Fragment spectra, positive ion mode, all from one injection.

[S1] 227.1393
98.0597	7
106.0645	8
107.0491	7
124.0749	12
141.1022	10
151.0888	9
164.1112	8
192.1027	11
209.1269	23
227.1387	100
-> Ion formula probably C11H19N2O3+. (p = 0.84). Observed at 1.2 min.
Assigned peaks: 98.0597 C5H8NO+ (C6H11NO2 lost) | 106.0645 C7H8N+ (C4H11NO3 lost) | 107.0491 C7H7O+ (C4H12N2O2 lost) | 124.0749 C7H10NO+ (C4H9NO2 lost) | 141.1022 C7H13N2O+ (C4H6O2 lost) | 192.1027 C11H14NO2+ (H2O + NH3 lost) | 209.1269 C11H17N2O2+ (H2O lost) | 227.1387 precursor

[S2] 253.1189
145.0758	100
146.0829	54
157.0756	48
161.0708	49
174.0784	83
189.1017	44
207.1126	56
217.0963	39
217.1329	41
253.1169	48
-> Ion formula probably C12H17N2O4+. Another ion of the same compound would help confirm this. (p = 0.71). Observed at 1.2 min.
Assigned peaks: 145.0758 C9H9N2+ (C3H8O4 lost) | 146.0829 C9H10N2+• | 157.0756 C10H9N2+ (C2H8O4 lost) | 161.0708 C9H9N2O+ (C3H8O3 lost) | 174.0784 C10H10N2O+• | 189.1017 C11H13N2O+ (CH2O2 + H2O lost) | 207.1126 C11H15N2O2+ (CH2O2 lost) | 217.0963 C12H13N2O2+ (2 H2O lost) | 253.1169 precursor

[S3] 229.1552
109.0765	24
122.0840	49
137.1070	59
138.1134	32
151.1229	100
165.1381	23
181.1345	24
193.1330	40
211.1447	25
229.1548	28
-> C11H21N2O3+; most likely C11H20N2O3 as [M+H]+. No structure assigned. (p = 0.97). Observed at 1.3 min.
Assigned peaks: 109.0765 C6H9N2+ (C5H12O3 lost) | 122.0840 C7H10N2+• | 137.1070 C8H13N2+ (C3H8O3 lost) | 151.1229 C9H15N2+ (C2H6O3 lost) | 165.1381 C10H17N2+ (CH2O2 + H2O lost) | 181.1345 C10H17N2O+ (CH4O2 lost) | 193.1330 C11H17N2O+ (2 H2O lost) | 211.1447 C11H19N2O2+ (H2O lost) | 229.1548 precursor

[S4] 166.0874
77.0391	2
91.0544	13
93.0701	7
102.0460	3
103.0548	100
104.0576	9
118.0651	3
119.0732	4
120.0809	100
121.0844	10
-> [M+H]+, C9H11NO2, c1(CC(N)C(=O)O)ccccc1, Phenylalanine [level 2] Stereochemistry is not determined. (Carboxylic acids and derivatives). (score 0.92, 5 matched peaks). Observed at 1.3 min.
Assigned peaks: 91.0544 C7H7+ benzyl/tropylium | 93.0701 C7H9+ (piece *Cc1ccccc1) | 103.0548 C8H7+ (CH5NO2 lost) | 120.0809 C8H10N+ phenylalanine immonium

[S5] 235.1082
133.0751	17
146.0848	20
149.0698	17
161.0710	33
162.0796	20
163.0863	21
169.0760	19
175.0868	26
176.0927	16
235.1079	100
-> C12H15N2O3+; most likely C12H14N2O3 as [M+H]+. No structure assigned. (p = 0.81). Observed at 1.4 min.
Assigned peaks: 133.0751 C8H9N2+ (C4H6O3 lost) | 146.0848 C9H10N2+• | 149.0698 C8H9N2O+ (C4H6O2 lost) | 161.0710 C9H9N2O+ (C3H6O2 lost) | 162.0796 C9H10N2O+• | 163.0863 C9H11N2O+ (C3H4O2 lost) | 169.0760 C11H9N2+ (CH6O3 lost) | 175.0868 C10H11N2O+ (C2H4O2 lost) | 235.1079 precursor

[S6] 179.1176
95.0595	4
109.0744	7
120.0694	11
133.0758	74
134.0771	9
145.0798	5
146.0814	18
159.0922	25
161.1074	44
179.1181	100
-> Ion formula C10H15N2O+; adduct and structure open. (p = 0.99). Observed at 1.4 min.
Assigned peaks: 95.0595 C5H7N2+ (C5H8O lost) | 133.0758 C8H9N2+ (C2H6O lost) | 161.1074 C10H13N2+ (H2O lost) | 179.1181 precursor

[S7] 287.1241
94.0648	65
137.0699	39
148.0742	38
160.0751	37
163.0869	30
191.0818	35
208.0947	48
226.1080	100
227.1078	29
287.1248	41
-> C12H19N2O6+; most likely C12H18N2O6 as [M+H]+. No structure assigned. (p = 0.93). Observed at 1.4 min.
Assigned peaks: 94.0648 C6H8N+ (C6H11NO6 lost) | 137.0699 C7H9N2O+ (C5H10O5 lost) | 160.0751 C10H10NO+ (C2H9NO5 lost) | 163.0869 C9H11N2O+ (C3H8O5 lost) | 191.0818 C10H11N2O2+ (C2H8O4 lost) | 226.1080 C11H16NO4+ (CH3NO2 lost) | 287.1248 precursor

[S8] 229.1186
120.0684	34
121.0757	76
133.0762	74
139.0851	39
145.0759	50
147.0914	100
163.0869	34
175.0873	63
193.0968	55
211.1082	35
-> C10H17N2O4+; most likely C10H16N2O4 as [M+H]+. No structure assigned. Likely class: Diazines. (p = 1.00). Observed at 1.5 min.
Assigned peaks: 120.0684 C7H8N2+• | 121.0757 C7H9N2+ (C3H8O4 lost) | 133.0762 C8H9N2+ (C2H8O4 lost) | 145.0759 C9H9N2+ (CH8O4 lost) | 163.0869 C9H11N2O+ (CH6O3 lost) | 175.0873 C10H11N2O+ (3 H2O lost) | 193.0968 C10H13N2O2+ (2 H2O lost) | 211.1082 C10H15N2O3+ (H2O lost)

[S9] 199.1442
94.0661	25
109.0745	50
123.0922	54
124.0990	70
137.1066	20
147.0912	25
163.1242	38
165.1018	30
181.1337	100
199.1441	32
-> Ion formula C10H19N2O2+; adduct and structure open. (p = 0.99). Observed at 1.5 min.
Assigned peaks: 94.0661 C6H8N+ (C4H11NO2 lost) | 123.0922 C7H11N2+ (C3H8O2 lost) | 137.1066 C8H13N2+ (C2H6O2 lost) | 165.1018 C9H13N2O+ (CH6O lost) | 181.1337 C10H17N2O+ (H2O lost) | 199.1441 precursor

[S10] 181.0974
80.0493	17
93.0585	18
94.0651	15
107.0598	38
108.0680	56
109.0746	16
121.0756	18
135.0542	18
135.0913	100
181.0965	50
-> Ion formula C9H13N2O2+; adduct and structure open. (p = 1.00). Observed at 1.9 min.
Assigned peaks: 80.0493 C5H6N+ (C4H7NO2 lost) | 94.0651 C6H8N+ (C3H5NO2 lost) | 107.0598 C6H7N2+ (C3H6O2 lost) | 108.0680 C6H8N2+• | 121.0756 C7H9N2+ (C2H4O2 lost) | 135.0542 C7H7N2O+ (C2H6O lost) | 181.0965 precursor

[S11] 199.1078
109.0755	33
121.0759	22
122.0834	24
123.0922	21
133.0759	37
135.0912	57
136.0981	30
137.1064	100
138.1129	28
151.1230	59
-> C9H15N2O3+; most likely C9H14N2O3 as [M+H]+. No structure assigned. (p = 0.93). Observed at 2.1 min.
Assigned peaks: 109.0755 C6H9N2+ (C3H6O3 lost) | 121.0759 C7H9N2+ (C2H6O3 lost) | 122.0834 C7H10N2+• | 123.0922 C7H11N2+ (C2H4O3 lost) | 133.0759 C8H9N2+ (CH6O3 lost) | 137.1064 C8H13N2+ (CH2O3 lost)

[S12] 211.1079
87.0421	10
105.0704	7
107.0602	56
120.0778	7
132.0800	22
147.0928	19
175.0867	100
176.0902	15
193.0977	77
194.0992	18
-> C10H15N2O3+; most likely C10H14N2O3 as [M+H]+. No structure assigned. (p = 0.93). Observed at 2.1 min.
Assigned peaks: 105.0704 C8H9+ (C2H6N2O3 lost) | 107.0602 C6H7N2+ (C4H8O3 lost) | 132.0800 C9H10N+ (CH5NO3 lost) | 175.0867 C10H11N2O+ (2 H2O lost) | 193.0977 C10H13N2O2+ (H2O lost)

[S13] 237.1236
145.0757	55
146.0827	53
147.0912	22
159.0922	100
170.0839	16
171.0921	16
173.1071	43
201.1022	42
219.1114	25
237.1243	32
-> Ion formula C12H17N2O3+; adduct and structure open. (p = 0.99). Observed at 2.2 min.
Assigned peaks: 145.0757 C9H9N2+ (C3H8O3 lost) | 146.0827 C9H10N2+• | 159.0922 C10H11N2+ (C2H6O3 lost) | 170.0839 C11H10N2+• | 171.0921 C11H11N2+ (CH6O3 lost) | 173.1071 C11H13N2+ (CH2O2 + H2O lost) | 201.1022 C12H13N2O+ (2 H2O lost) | 219.1114 C12H15N2O2+ (H2O lost) | 237.1243 precursor

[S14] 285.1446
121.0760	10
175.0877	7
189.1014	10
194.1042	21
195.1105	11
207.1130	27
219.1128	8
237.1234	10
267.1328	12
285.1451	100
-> C13H21N2O5+; most likely C13H20N2O5 as [M+H]+. No structure assigned. (p = 0.90). Observed at 2.3 min.
Assigned peaks: 121.0760 C7H9N2+ (C6H12O5 lost) | 175.0877 C10H11N2O+ (C3H10O4 lost) | 189.1014 C11H13N2O+ (C2H8O4 lost) | 194.1042 C10H14N2O2+• | 207.1130 C11H15N2O2+ (C2H6O3 lost) | 219.1128 C12H15N2O2+ (CH6O3 lost) | 237.1234 C12H17N2O3+ (CH4O2 lost) | 267.1328 C13H19N2O4+ (H2O lost) | 285.1451 precursor

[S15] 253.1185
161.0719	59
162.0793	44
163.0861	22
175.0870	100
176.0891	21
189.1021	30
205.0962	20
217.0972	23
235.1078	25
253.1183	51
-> Ion formula C12H17N2O4+; adduct and structure open. (p = 1.00). Observed at 2.3 min.
Assigned peaks: 161.0719 C9H9N2O+ (C3H8O3 lost) | 162.0793 C9H10N2O+• | 163.0861 C9H11N2O+ (C3H6O3 lost) | 175.0870 C10H11N2O+ (C2H6O3 lost) | 189.1021 C11H13N2O+ (CH2O2 + H2O lost) | 205.0962 C11H13N2O2+ (CH4O2 lost) | 217.0972 C12H13N2O2+ (2 H2O lost) | 235.1078 C12H15N2O3+ (H2O lost) | 253.1183 precursor

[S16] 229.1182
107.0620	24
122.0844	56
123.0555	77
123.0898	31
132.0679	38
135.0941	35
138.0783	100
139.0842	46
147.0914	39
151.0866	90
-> C10H17N2O4+; most likely C10H16N2O4 as [M+H]+. No structure assigned. (p = 0.98). Observed at 2.3 min.
Assigned peaks: 122.0844 C7H10N2+• | 123.0555 C6H7N2O+ (C4H10O3 lost) | 132.0679 C8H8N2+• | 138.0783 C7H10N2O+• | 151.0866 C8H11N2O+ (C2H6O3 lost)
Ranked candidates for C10H16N2O4 [M+H]+: 0.18 1-(5-ethylpyrazin-2-yl)butane-1,2,3,4-tetrol, CCc1cnc(C(O)C(O)C(O)CO)cn1 | 0.14 1-(6-ethylpyrazin-2-yl)butane-1,2,3,4-tetrol, CCc1cncc(C(O)C(O)C(O)CO)n1 | 0.04 1-(5,6-dimethylpyrazin-2-yl)butane-1,2,3,4-tetrol, Cc1ncc(C(O)C(O)C(O)CO)nc1C | 0.64 something else

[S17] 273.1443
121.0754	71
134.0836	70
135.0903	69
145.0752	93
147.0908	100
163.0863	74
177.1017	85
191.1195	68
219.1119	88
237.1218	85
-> C12H21N2O5+; most likely C12H20N2O5 as [M+H]+. No structure assigned. Likely class: Diazines. (p = 0.98). Observed at 2.3 min.
Assigned peaks: 121.0754 C7H9N2+ (C5H12O5 lost) | 134.0836 C8H10N2+• | 145.0752 C9H9N2+ (C3H12O5 lost) | 163.0863 C9H11N2O+ (C3H10O4 lost) | 177.1017 C10H13N2O+ (C2H8O4 lost) | 219.1119 C12H15N2O2+ (3 H2O lost) | 237.1218 C12H17N2O3+ (2 H2O lost)
Ranked candidates for C12H20N2O5 [M+H]+: 0.18 4-[5-(3,4-dihydroxybutyl)pyrazin-2-yl]butane-1,2,3-triol, OCC(O)CCc1cnc(CC(O)C(O)CO)cn1 | 0.82 something else

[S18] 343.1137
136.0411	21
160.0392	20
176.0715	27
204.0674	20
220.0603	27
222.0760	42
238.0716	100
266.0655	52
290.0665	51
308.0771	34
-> Ion formula C14H19N2O8+; adduct and structure open. (p = 0.97). Observed at 2.3 min.
Assigned peaks: 160.0392 C9H6NO2+ (C5H13NO6 lost) | 176.0715 C10H10NO2+ (C4H9NO6 lost) | 220.0603 C11H10NO4+ (C3H9NO4 lost) | 222.0760 C11H12NO4+ (C3H7NO4 lost) | 238.0716 C11H12NO5+ (C3H7NO3 lost) | 266.0655 C12H12NO6+ (C2H7NO2 lost) | 290.0665 C14H12NO6+ (2 H2O + NH3 lost) | 308.0771 C14H14NO7+ (H2O + NH3 lost)

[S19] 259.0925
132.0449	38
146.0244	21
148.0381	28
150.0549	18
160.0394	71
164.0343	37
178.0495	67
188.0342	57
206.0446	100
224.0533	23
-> Ion formula C10H15N2O6+; adduct and structure open. (p = 0.99). Observed at 2.4 min.
Assigned peaks: 132.0449 C8H6NO+ (C2H9NO5 lost) | 148.0381 C8H6NO2+ (C2H9NO4 lost) | 150.0549 C8H8NO2+ (C2H7NO4 lost) | 160.0394 C9H6NO2+ (CH9NO4 lost) | 164.0343 C8H6NO3+ (C2H9NO3 lost) | 178.0495 C9H8NO3+ (CH7NO3 lost) | 188.0342 C10H6NO3+ (H9NO3 lost) | 206.0446 C10H8NO4+ (2 H2O + NH3 lost)

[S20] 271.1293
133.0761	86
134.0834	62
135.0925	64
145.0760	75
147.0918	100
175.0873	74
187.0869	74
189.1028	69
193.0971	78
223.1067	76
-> C12H19N2O5+; most likely C12H18N2O5 as [M+H]+. No structure assigned. (p = 0.91). Observed at 2.5 min.
Assigned peaks: 133.0761 C8H9N2+ (C4H10O5 lost) | 134.0834 C8H10N2+• | 145.0760 C9H9N2+ (C3H10O5 lost) | 175.0873 C10H11N2O+ (C2H8O4 lost) | 187.0869 C11H11N2O+ (CH8O4 lost) | 189.1028 C11H13N2O+ (CH6O4 lost) | 193.0971 C10H13N2O2+ (C2H6O3 lost) | 223.1067 C11H15N2O3+ (CH4O2 lost)
Ranked candidates: 0.43 OCC(O)C=Cc1cnc(CC(O)C(O)CO)cn1 as [M+H]+ | 0.06 4-[6-(2,3,4-trihydroxybutyl)pyrazin-2-yl]butane-1,2,3-triol, OCC(O)C(O)Cc1cncc(CC(O)C(O)CO)n1 as [M+H-H2O]+ | 0.51 something else

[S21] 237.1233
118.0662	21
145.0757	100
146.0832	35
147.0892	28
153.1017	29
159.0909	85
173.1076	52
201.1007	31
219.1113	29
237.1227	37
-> Ion formula C12H17N2O3+; adduct and structure open. (p = 0.99). Observed at 2.7 min.
Assigned peaks: 118.0662 C8H8N+ (C4H9NO3 lost) | 145.0757 C9H9N2+ (C3H8O3 lost) | 146.0832 C9H10N2+• | 153.1017 C8H13N2O+ (C4H4O2 lost) | 159.0909 C10H11N2+ (C2H6O3 lost) | 173.1076 C11H13N2+ (CH2O2 + H2O lost) | 201.1007 C12H13N2O+ (2 H2O lost) | 219.1113 C12H15N2O2+ (H2O lost) | 237.1227 precursor

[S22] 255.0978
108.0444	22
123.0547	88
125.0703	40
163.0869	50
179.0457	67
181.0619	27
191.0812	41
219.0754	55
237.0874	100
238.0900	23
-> Ion formula probably C11H15N2O5+. (p = 0.88). Observed at 2.9 min.
Assigned peaks: 108.0444 C6H6NO+ (C5H9NO4 lost) | 123.0547 C6H7N2O+ (C5H8O4 lost) | 125.0703 C6H9N2O+ (C5H6O4 lost) | 163.0869 C9H11N2O+ (C2H4O4 lost) | 179.0457 C8H7N2O3+ (C3H8O2 lost) | 181.0619 C8H9N2O3+ (C3H6O2 lost) | 191.0812 C10H11N2O2+ (CH2O2 + H2O lost) | 219.0754 C11H11N2O3+ (2 H2O lost) | 237.0874 C11H13N2O4+ (H2O lost)

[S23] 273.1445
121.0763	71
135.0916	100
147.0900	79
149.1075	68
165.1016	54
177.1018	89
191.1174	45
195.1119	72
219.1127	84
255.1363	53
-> C12H21N2O5+; most likely C12H20N2O5 as [M+H]+. No structure assigned. Likely class: Diazines. (p = 0.93). Observed at 2.9 min.
Assigned peaks: 121.0763 C7H9N2+ (C5H12O5 lost) | 149.1075 C9H13N2+ (C3H8O5 lost) | 165.1016 C9H13N2O+ (C3H8O4 lost) | 177.1018 C10H13N2O+ (C2H8O4 lost) | 191.1174 C11H15N2O+ (CH6O4 lost) | 195.1119 C10H15N2O2+ (C2H6O3 lost) | 219.1127 C12H15N2O2+ (3 H2O lost)
Ranked candidates for C12H20N2O5 [M+H]+: 0.18 4-[5-(3,4-dihydroxybutyl)pyrazin-2-yl]butane-1,2,3-triol, OCC(O)CCc1cnc(CC(O)C(O)CO)cn1 | 0.82 something else

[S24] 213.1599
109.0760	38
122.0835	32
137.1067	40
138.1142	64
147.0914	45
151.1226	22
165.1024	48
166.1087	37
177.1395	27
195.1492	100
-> Ion formula C11H21N2O2+; adduct and structure open. Likely class: Azoles. (p = 0.99). Observed at 3.1 min.
Assigned peaks: 109.0760 C6H9N2+ (C5H12O2 lost) | 122.0835 C7H10N2+• | 137.1067 C8H13N2+ (C3H8O2 lost) | 151.1226 C9H15N2+ (C2H6O2 lost) | 165.1024 C9H13N2O+ (C2H8O lost) | 166.1087 C9H14N2O+• | 177.1395 C11H17N2+ (2 H2O lost) | 195.1492 C11H19N2O+ (H2O lost)

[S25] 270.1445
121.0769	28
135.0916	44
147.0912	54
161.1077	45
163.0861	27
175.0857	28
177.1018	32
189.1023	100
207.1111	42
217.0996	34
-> Ion formula probably C12H20N3O4+. (p = 0.89). Observed at 3.1 min.
Assigned peaks: 121.0769 C7H9N2+ (C5H11NO4 lost) | 161.1077 C10H13N2+ (C2H7NO4 lost) | 163.0861 C9H11N2O+ (C3H9NO3 lost) | 175.0857 C10H11N2O+ (C2H9NO3 lost) | 177.1018 C10H13N2O+ (C2H7NO3 lost) | 189.1023 C11H13N2O+ (CH7NO3 lost) | 207.1111 C11H15N2O2+ (CH5NO2 lost)

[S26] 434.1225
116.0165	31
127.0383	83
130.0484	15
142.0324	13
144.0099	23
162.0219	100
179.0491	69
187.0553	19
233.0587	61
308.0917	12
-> C16H24N3O9S+; most likely C16H23N3O9S as [M+H]+. No structure assigned. Likely class: Carboxylic acids and derivatives. (p = 0.95). Observed at 3.3 min.
Assigned peaks: 116.0165 C4H6NOS+ | 127.0383 C6H7O3+ | 142.0324 C6H8NOS+ | 162.0219 C5H8NO3S+ | 308.0917 C10H18N3O6S+ (C6H6O3 lost)

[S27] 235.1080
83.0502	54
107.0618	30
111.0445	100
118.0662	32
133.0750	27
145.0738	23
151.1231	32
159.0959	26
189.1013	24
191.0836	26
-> Ion formula C12H15N2O3+; adduct and structure open. (p = 0.96). Observed at 3.3 min.
Assigned peaks: 83.0502 C5H7O+ (C7H8N2O2 lost) | 111.0445 C6H7O2+ (C6H8N2O lost) | 118.0662 C8H8N+ (C4H7NO3 lost) | 133.0750 C8H9N2+ (C4H6O3 lost) | 151.1231 C9H15N2+ (C3O3 lost) | 189.1013 C11H13N2O+ (CH2O2 lost)

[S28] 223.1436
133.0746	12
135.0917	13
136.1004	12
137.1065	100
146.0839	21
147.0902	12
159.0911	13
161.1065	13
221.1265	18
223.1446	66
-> Ion formula C12H19N2O2+; adduct and structure open. (p = 0.99). Observed at 3.4 min.
Assigned peaks: 136.1004 C8H12N2+• | 137.1065 C8H13N2+ (C4H6O2 lost) | 146.0839 C9H10N2+• | 159.0911 C10H11N2+ (C2H8O2 lost) | 161.1065 C10H13N2+ (C2H6O2 lost) | 223.1446 precursor

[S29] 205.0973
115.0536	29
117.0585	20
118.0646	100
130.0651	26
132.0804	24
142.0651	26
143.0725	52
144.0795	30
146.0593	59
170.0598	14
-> Neutral formula C11H12N2O2 ([M+H]+); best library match Tryptophan, SMILES NC(Cc1c[nH]c2ccccc12)C(=O)O. No standard was run, so an isomer is possible. Class: Organoheterocyclic compounds > Indoles and derivatives. Observed at 3.5 min.
Assigned peaks: 115.0536 C9H7+ (C2H6N2O2 lost) | 117.0585 C8H7N+• | 118.0646 C8H8N+ (piece *c1c[nH]c2ccccc12) | 130.0651 C9H8N+ indolylmethyl (quinolinium) | 132.0804 C9H10N+ (piece *Cc1c[nH]c2ccccc12) | 142.0651 C10H8N+ (CH5NO2 lost) | 143.0725 C10H9N+• | 144.0795 C10H10N+ (CH3NO2 lost) | 146.0593 C9H8NO+ (C2H5NO lost) | 170.0598 C11H8NO+ (H2O + NH3 lost)

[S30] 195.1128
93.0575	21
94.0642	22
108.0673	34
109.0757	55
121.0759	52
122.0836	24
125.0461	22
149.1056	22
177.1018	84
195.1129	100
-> Ion formula C10H15N2O2+; adduct and structure open. Likely class: Carboxylic acids and derivatives. (p = 1.00). Observed at 3.5 min.
Assigned peaks: 93.0575 C6H7N+• | 94.0642 C6H8N+ (C4H7NO2 lost) | 108.0673 C6H8N2+• | 109.0757 C6H9N2+ (C4H6O2 lost) | 121.0759 C7H9N2+ (C3H6O2 lost) | 122.0836 C7H10N2+• | 125.0461 C6H7NO2+• | 177.1018 C10H13N2O+ (H2O lost) | 195.1129 precursor

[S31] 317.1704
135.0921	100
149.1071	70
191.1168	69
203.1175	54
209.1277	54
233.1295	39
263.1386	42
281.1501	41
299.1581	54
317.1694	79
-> C14H25N2O6+; most likely C14H24N2O6 as [M+H]+. No structure assigned. (p = 0.95). Observed at 3.6 min.
Assigned peaks: 149.1071 C9H13N2+ (C5H12O6 lost) | 191.1168 C11H15N2O+ (C3H10O5 lost) | 203.1175 C12H15N2O+ (C2H10O5 lost) | 209.1277 C11H17N2O2+ (C3H8O4 lost) | 233.1295 C13H17N2O2+ (CH8O4 lost) | 263.1386 C14H19N2O3+ (3 H2O lost) | 281.1501 C14H21N2O4+ (2 H2O lost) | 299.1581 C14H23N2O5+ (H2O lost) | 317.1694 precursor

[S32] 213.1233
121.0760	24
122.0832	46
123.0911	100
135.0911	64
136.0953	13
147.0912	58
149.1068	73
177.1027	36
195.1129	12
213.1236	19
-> C10H17N2O3+; most likely C10H16N2O3 as [M+H]+. No structure assigned. Likely class: Diazines. (p = 0.99). Observed at 3.6 min.
Assigned peaks: 121.0760 C7H9N2+ (C3H8O3 lost) | 122.0832 C7H10N2+• | 123.0911 C7H11N2+ (C3H6O3 lost) | 149.1068 C9H13N2+ (CH2O2 + H2O lost) | 177.1027 C10H13N2O+ (2 H2O lost) | 195.1129 C10H15N2O2+ (H2O lost) | 213.1236 precursor
Ranked candidates for C10H16N2O3 [M+H]+: 0.13 4-(5,6-dimethylpyrazin-2-yl)butane-1,2,3-triol, Cc1ncc(CC(O)C(O)CO)nc1C | 0.06 Cc1cnc(C)c(CC(O)C(O)CO)n1 (in silico) | 0.03 Cc1cnc(CC(O)C(O)CO)c(C)n1 (in silico) | 0.78 something else

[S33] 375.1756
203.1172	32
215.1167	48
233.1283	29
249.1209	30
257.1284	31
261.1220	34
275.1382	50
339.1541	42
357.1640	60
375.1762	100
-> C16H27N2O8+; most likely C16H26N2O8 as [M+H]+. No structure assigned. (p = 0.96). Observed at 3.7 min.
Assigned peaks: 203.1172 C12H15N2O+ (C4H12O7 lost) | 215.1167 C13H15N2O+ (C3H12O7 lost) | 233.1283 C13H17N2O2+ (C3H10O6 lost) | 257.1284 C15H17N2O2+ (CH10O6 lost) | 261.1220 C14H17N2O3+ (C2H10O5 lost) | 275.1382 C15H19N2O3+ (CH8O5 lost) | 339.1541 C16H23N2O6+ (2 H2O lost) | 357.1640 C16H25N2O7+ (H2O lost) | 375.1762 precursor

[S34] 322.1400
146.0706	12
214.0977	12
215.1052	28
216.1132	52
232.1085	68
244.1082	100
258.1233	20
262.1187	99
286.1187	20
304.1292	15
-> C15H20N3O5+; most likely C15H19N3O5 as [M+H]+. No structure assigned. (p = 0.98). Observed at 3.7 min.
Assigned peaks: 146.0706 C8H8N3+ (C7H12O5 lost) | 214.0977 C12H12N3O+ (C3H8O4 lost) | 216.1132 C12H14N3O+ (C3H6O4 lost) | 232.1085 C12H14N3O2+ (C3H6O3 lost) | 244.1082 C13H14N3O2+ (C2H6O3 lost) | 258.1233 C14H16N3O2+ (CH2O2 + H2O lost) | 262.1187 C13H16N3O3+ (C2H4O2 lost) | 286.1187 C15H16N3O3+ (2 H2O lost) | 304.1292 C15H18N3O4+ (H2O lost)

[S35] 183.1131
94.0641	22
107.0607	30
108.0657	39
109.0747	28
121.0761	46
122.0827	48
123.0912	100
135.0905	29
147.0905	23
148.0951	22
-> C9H15N2O2+; most likely C9H14N2O2 as [M+H]+. No structure assigned. (p = 0.98). Observed at 3.7 min.
Assigned peaks: 94.0641 C6H8N+ (C3H7NO2 lost) | 107.0607 C6H7N2+ (C3H8O2 lost) | 109.0747 C6H9N2+ (C3H6O2 lost) | 121.0761 C7H9N2+ (C2H6O2 lost) | 122.0827 C7H10N2+• | 123.0912 C7H11N2+ (C2H4O2 lost)

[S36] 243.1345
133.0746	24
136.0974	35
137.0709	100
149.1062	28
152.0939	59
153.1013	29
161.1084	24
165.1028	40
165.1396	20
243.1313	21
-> Ion formula C11H19N2O4+; adduct and structure open. Another ion of the same compound would help confirm this. (p = 0.90). Observed at 3.8 min.
Assigned peaks: 136.0974 C5H14NO3+ (C6H5NO lost) | 137.0709 C7H9N2O+ (C4H10O3 lost) | 149.1062 C9H13N2+ (C2H6O4 lost) | 152.0939 C8H12N2O+• | 153.1013 C8H13N2O+ (C3H6O3 lost) | 161.1084 C10H13N2+ (CH6O4 lost) | 165.1028 C9H13N2O+ (C2H6O3 lost) | 165.1396 C10H17N2+ (CH2O4 lost) | 243.1313 precursor

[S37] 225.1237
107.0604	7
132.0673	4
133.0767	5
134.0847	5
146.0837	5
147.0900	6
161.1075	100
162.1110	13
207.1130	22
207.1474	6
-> C11H17N2O3+; most likely C11H16N2O3 as [M+H]+. No structure assigned. (p = 0.96). Observed at 3.8 min.
Assigned peaks: 107.0604 C6H7N2+ (C5H10O3 lost) | 133.0767 C8H9N2+ (C3H8O3 lost) | 161.1075 C10H13N2+ (CH2O2 + H2O lost) | 207.1130 C11H15N2O2+ (H2O lost)

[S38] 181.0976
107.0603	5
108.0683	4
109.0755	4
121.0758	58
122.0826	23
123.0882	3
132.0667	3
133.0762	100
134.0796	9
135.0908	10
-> Ion formula C9H13N2O2+; adduct and structure open. (p = 1.00). Observed at 3.8 min.
Assigned peaks: 107.0603 C6H7N2+ (C3H6O2 lost) | 109.0755 C6H9N2+ (C3H4O2 lost) | 121.0758 C7H9N2+ (C2H4O2 lost) | 122.0826 C7H10N2+• | 133.0762 C8H9N2+ (CH4O2 lost)

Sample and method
Source: Solanum tuberosum
MS platform: maXis Impact
Preparation in this study: Potato samples processed by six cooking methods, extracted, 5 ul injected on C18 reversed-phase UHPLC, Bruker maXis Impact, positive-mode LC-MS/MS.
Study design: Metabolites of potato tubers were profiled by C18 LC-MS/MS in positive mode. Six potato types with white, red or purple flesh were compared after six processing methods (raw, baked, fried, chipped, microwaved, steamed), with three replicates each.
Sample: strain: Mountain Rose; flesh color: Red; treatment: Chips; method: C18 reversed-phase, positive polarity, maXis Impact; material: potato tuber
Title: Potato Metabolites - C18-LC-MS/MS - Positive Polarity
Keywords: Potato metabolites
